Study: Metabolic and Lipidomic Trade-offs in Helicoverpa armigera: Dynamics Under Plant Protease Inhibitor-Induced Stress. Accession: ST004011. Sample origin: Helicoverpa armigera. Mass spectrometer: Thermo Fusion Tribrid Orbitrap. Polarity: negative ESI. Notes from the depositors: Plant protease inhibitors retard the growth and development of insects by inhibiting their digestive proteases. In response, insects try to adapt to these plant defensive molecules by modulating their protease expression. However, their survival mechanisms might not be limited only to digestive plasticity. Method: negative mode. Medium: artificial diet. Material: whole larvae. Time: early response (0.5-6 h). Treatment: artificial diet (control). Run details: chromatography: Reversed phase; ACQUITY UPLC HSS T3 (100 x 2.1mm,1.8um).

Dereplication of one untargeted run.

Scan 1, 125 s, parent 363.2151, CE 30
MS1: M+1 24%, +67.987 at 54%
158.9784 9
171.1023 13 C9H15O3-
195.1389 15 C12H19O2-
246.1239 4
277.2171 38 C18H29O2-
295.2277 100 C18H31O3-
317.2100 11 C18H30NaO3-
The ion is C19H32NaO5-. Another ion of the same compound would help confirm this. Confidence 0.98.

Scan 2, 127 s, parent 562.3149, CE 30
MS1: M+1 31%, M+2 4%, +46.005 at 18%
152.9953 3
224.0686 3
242.0799 4 C7H17NO6P-
277.2171 100 C18H29O2-
502.2935 9 C25H45NO7P-
lysophosphatidylcholine; LPC 18:3; C26H48NO7P; [M+HCOO]-. The chain is known only by its carbons and double bonds.

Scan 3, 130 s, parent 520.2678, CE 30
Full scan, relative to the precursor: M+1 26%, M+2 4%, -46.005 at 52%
152.9956 100 C3H6O5P-
171.0062 6 C3H8O6P-
433.2358 19 C21H38O7P-
[M-H]- of LPS 18:2, C24H44NO9P; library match, given at the level the spectrum supports. The chain is known only by its carbons and double bonds.

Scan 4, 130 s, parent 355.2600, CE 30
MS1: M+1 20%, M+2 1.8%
81.9694 4
101.0714 5 C4H9N2O-
109.0407 7 C5H5N2O-
120.0853 4
123.8400 5
127.0511 95 C5H7N2O2-
128.0349 11 C5H6NO3-
145.0616 95 C5H9N2O3-
182.1903 4
195.2304 3
204.1397 3
209.1915 6 C14H25O-
226.2175 38 C14H28NO-
237.2858 4
293.2597 100 C18H33N2O-
311.2701 7 C18H35N2O2-
337.2498 7 C19H33N2O3-
355.2599 54 precursor
The ion is C19H35N2O4-. Likely class: Carboxylic acids and derivatives. Confidence 1.00.

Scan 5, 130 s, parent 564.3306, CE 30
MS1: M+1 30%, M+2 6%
242.0799 3
279.2329 100 C18H31O2-
504.3097 7 C25H47NO7P-
Likely formula C26H50NO7P ([M+HCOO]-, ion C27H51NO9P-). Likely class: Glycerophospholipids. Confidence 1.00.

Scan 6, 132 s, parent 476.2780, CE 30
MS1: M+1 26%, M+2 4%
214.0485 2
279.2330 100 C18H31O2-
Likely formula C23H44NO7P ([M-H]-, ion C23H43NO7P-). Confidence 1.00.

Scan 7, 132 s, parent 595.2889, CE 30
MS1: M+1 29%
78.9588 4
152.9956 100 C3H6O5P-
171.0062 3
223.0012 14 C6H8O7P-
241.0117 41 C6H10O8P-
259.0215 2
279.2328 96 C18H31O2-
315.0485 47 C9H16O10P-
333.0587 2
415.2254 4
595.2888 86 precursor
[M-H]- of LPI 18:2, C27H49O12P (rule-based lipid annotation). Double-bond position and branching are not determined.

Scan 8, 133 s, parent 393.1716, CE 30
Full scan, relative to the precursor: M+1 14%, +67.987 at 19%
78.9585 6
116.9283 8
127.0509 7
170.9371 8 C3NaO5S-
218.9811 7
325.1842 100 C18H29O3S-
381.8884 7
Likely formula C18H30O3S ([M-H+HCOONa]-, ion C19H30NaO5S-). Likely class: Benzene and substituted derivatives. Another ion of the same compound would help confirm this. Confidence 0.93.

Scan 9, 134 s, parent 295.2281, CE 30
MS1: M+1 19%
113.0967 4 C7H13O-
171.1025 32 C9H15O3-
179.1441 2
195.1389 39 C12H19O2-
233.2270 2
251.2014 3
277.2171 85 C18H29O2-
295.2277 100 precursor
The ion is C18H31O3-. Confidence 1.00.

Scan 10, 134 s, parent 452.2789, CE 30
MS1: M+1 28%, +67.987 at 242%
78.9588 12 O3P-
121.8752 1
152.9956 28 C3H6O5P-
158.9132 1
171.0062 21 C3H8O6P-
248.7955 1
248.8244 1
255.2239 1
378.2414 11 C18H37NO5P-
406.1659 1
452.2780 100 precursor
The ion is C21H43NO7P-. Likely class: Glycerophospholipids. Confidence 1.00.

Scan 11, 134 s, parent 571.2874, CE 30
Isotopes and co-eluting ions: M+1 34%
75.0084 2
78.9588 4
152.9956 94 C3H6O5P-
223.0009 9 C6H8O7P-
241.0118 38 C6H10O8P-
246.8583 2
255.2328 81 C16H31O2-
259.0222 3
279.2329 3
282.0706 2
288.9247 2
315.0485 38 C9H16O10P-
391.2258 3
571.2886 100 precursor
Level 3: LPI 16:0 | C25H49O12P | [M-H]-.

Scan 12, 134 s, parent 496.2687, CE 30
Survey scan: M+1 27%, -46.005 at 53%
78.9587 3
152.9956 100 C3H6O5P-
171.0061 4 C3H8O6P-
409.2357 21 C19H38O7P-
The ion is C22H43NO9P-. Confidence 1.00.

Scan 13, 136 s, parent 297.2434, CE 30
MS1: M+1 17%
77.0192 1
84.8831 1
135.9271 1
169.1231 3 C10H17O2-
204.0721 1
279.1948 1
279.2339 9 C18H31O2-
295.2287 3
297.2434 100 precursor
The ion is C18H33O3-. Confidence 1.00.

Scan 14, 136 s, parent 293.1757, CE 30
80.9087 2
96.9600 11
113.0970 20 C7H13O-
125.0968 6 C8H13O-
139.1127 2
141.1279 4
149.0967 4
167.1081 3
179.1072 3
185.1183 27 C10H17O3-
192.1153 5
195.1387 2
197.1179 7 C11H17O3-
220.1468 48 C14H20O2-•
221.1545 100 C14H21O2-
236.1053 76 C13H16O4-•
249.2217 7
275.2019 3
Likely formula C17H26O4 ([M-H]-, ion C17H25O4-). Confidence 0.93.
Chance of each structure for C17H26O4 [M-H]-: CC(C)(C)C1=CC(O)(CCC(=O)O)C=C(C(C)(C)C)C1=O: 0.29 | (3,5-ditert-butyl-4-hydroxyphenyl) 3-hydroxypropanoate, CC(C)(C)c1cc(OC(=O)CCO)cc(C(C)(C)C)c1O: 0.04 | ethyl 2,5-ditert-butyl-3,4-dihydroxybenzoate, CCOC(=O)c1cc(C(C)(C)C)c(O)c(O)c1C(C)(C)C: 0.04 | none of these: 0.63

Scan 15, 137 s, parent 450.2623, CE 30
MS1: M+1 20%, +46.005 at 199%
78.0080 2
85.0219 2
123.1348 2
182.8738 2
187.1581 2
196.0377 7 C5H11NO5P-
253.2171 100 C16H29O2-
321.2877 2
Level 3: LPE 16:1 | C21H42NO7P | [M-H]-.

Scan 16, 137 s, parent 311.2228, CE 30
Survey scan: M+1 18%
139.1125 18 C9H15O-
171.1021 54 C9H15O3-
183.0115 23
183.1392 12 C11H19O2-
185.1173 22 C10H17O3-
197.1180 13 C11H17O3-
211.1335 27 C12H19O3-
249.2219 30 C17H29O-
293.2125 68 C18H29O3-
311.2227 100 precursor
The ion is C18H31O4-. Confidence 1.00.

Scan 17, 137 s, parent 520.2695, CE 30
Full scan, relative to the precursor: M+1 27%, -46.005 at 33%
78.9588 4 O3P-
152.9956 100 C3H6O5P-
171.0063 5 C3H8O6P-
433.2357 20 C21H38O7P-
C24H44NO9P, seen as [M-H]-: LPS 18:2. Double-bond position and branching are not determined.

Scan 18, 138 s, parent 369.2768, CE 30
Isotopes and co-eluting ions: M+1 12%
78.9585 13
96.9692 7
101.0716 6 C4H9N2O-
109.0405 9 C5H5N2O-
127.0511 100 C5H7N2O2-
128.0350 13 C5H6NO3-
131.9568 4
145.0616 86 C5H9N2O3-
239.7576 4
240.2332 27 C15H30NO-
307.2751 75 C19H35N2O-
310.0801 5
323.6836 4
325.2855 10 C19H37N2O2-
327.7393 4
346.4130 4
351.2652 12 C20H35N2O3-
369.2755 67 precursor
Likely formula C20H38N2O4 ([M-H]-, ion C20H37N2O4-). Confidence 0.99.
Chance of each structure for C20H38N2O4 [M-H]-: 5-amino-5-oxo-2-(pentadecanoylamino)pentanoic acid, CCCCCCCCCCCCCCC(=O)NC(CCC(N)=O)C(=O)O (in silico): 0.17 | none of these: 0.83

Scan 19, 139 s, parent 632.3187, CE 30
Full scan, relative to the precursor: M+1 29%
112.9853 100 C2H2NaO4-
279.2327 9 C18H31O2-
504.3080 2
The ion is C28H52NNaO11P-. Another ion of the same compound would help confirm this. Confidence 0.95.

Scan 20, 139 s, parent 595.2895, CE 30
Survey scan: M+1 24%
78.9587 3
152.9956 78 C3H6O5P-
171.0059 4
192.9534 2
221.9670 3
223.0013 10 C6H8O7P-
241.0116 37 C6H10O8P-
259.0230 3
279.2328 100 C18H31O2-
315.0486 42 C9H16O10P-
318.9630 2
333.0602 4
345.1141 2
412.8636 3
595.2886 70 precursor
LPI 18:2, C27H49O12P, [M-H]-; lysophosphatidylinositol by its class-specific fragments.

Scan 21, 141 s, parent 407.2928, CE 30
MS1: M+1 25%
101.0719 5 C4H9N2O-
109.0406 9 C5H5N2O-
125.0719 3
127.0512 99 C5H7N2O2-
128.0352 14 C5H6NO3-
145.0616 100 C5H9N2O3-
278.2488 7 C18H32NO-
345.2910 82 C22H37N2O-
363.3017 7 C22H39N2O2-
389.2809 11 C23H37N2O3-
407.2914 71 precursor
The ion is C23H39N2O4-. Confidence 1.00.

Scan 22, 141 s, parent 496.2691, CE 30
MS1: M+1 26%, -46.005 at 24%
78.9587 4 O3P-
152.9956 100 C3H6O5P-
171.0061 5 C3H8O6P-
409.2356 26 C19H38O7P-
The ion is C22H43NO9P-. Confidence 1.00.

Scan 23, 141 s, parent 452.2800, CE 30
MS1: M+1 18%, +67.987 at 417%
78.9587 10 O3P-
78.9607 2
114.8583 2
152.9956 24 C3H6O5P-
157.8559 2
171.0060 18 C3H8O6P-
228.8772 2
309.8366 3
378.2420 10 C18H37NO5P-
404.8080 2
452.2781 100 precursor
The ion is C21H43NO7P-. Confidence 1.00.

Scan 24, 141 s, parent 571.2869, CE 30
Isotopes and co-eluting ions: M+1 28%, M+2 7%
117.1118 3
152.9956 74 C3H6O5P-
170.2200 3
223.0011 7 C6H8O7P-
241.0118 38 C6H10O8P-
255.2328 64 C16H31O2-
276.9530 4
315.0489 33 C9H16O10P-
391.2257 5 C19H36O6P-
404.7033 3
435.7291 3
470.5449 3
540.5389 4
571.2889 100 precursor
Level 3: LPI 16:0 | C25H49O12P | [M-H]-.

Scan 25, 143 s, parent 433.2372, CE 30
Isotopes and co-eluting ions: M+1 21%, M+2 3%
78.9588 8 O3P-
152.9956 100 C3H6O5P-
171.0061 5 C3H8O6P-
279.2337 2
Likely formula C21H39O7P ([M-H]-, ion C21H38O7P-). Likely class: Glycerophospholipids. Confidence 0.99.

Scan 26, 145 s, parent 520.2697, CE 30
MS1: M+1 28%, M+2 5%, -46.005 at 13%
78.9589 4
152.9956 100 C3H6O5P-
171.0063 5 C3H8O6P-
408.2947 6
433.2356 21 C21H38O7P-
The ion is C24H43NO9P-. Likely class: Glycerophospholipids. Confidence 1.00.

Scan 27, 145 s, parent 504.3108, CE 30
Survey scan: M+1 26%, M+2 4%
224.0694 2
242.0802 3
279.2328 100 C18H31O2-
Likely formula C25H48NO7P ([M-H]-, ion C25H47NO7P-). Likely class: Glycerophospholipids. Confidence 0.99.
Chance of each structure for C25H48NO7P [M-H]-: CCCCCC=CCC=CCCCCCCCC(=O)OCC(O)COP(=O)(O)OCCN(C)C (in silico): 0.13 | CCCCCC=CCC=CCCCCCCCC(=O)OC(CO)COP(=O)(O)OCCN(C)C: 0.13 | none of these: 0.74

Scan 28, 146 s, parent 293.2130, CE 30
96.9597 4
113.0971 7 C7H13O-
125.0972 2
185.1182 10 C10H17O3-
192.1161 5
220.1468 40 C14H20O2-•
221.1545 100 C14H21O2-
236.1052 64
249.2225 2
293.2121 47 precursor
Likely formula C18H30O3 ([M-H]-, ion C18H29O3-). Confidence 0.96.

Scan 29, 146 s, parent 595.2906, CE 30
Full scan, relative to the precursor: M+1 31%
115.8604 3
152.9956 96 C3H6O5P-
196.8778 3
223.0015 13 C6H8O7P-
241.0118 41 C6H10O8P-
279.2328 100 C18H31O2-
307.0174 3
313.6940 3
315.0485 43 C9H16O10P-
318.8703 4
333.0591 5 C9H18O11P-
373.1865 3
405.0535 3
405.0838 3
407.2906 3
485.2837 4
502.2593 3
595.2887 74 precursor
Fragments are those of a lysophosphatidylinositol. Mass fits LPI 18:2, C27H49O12P, as [M-H]-.
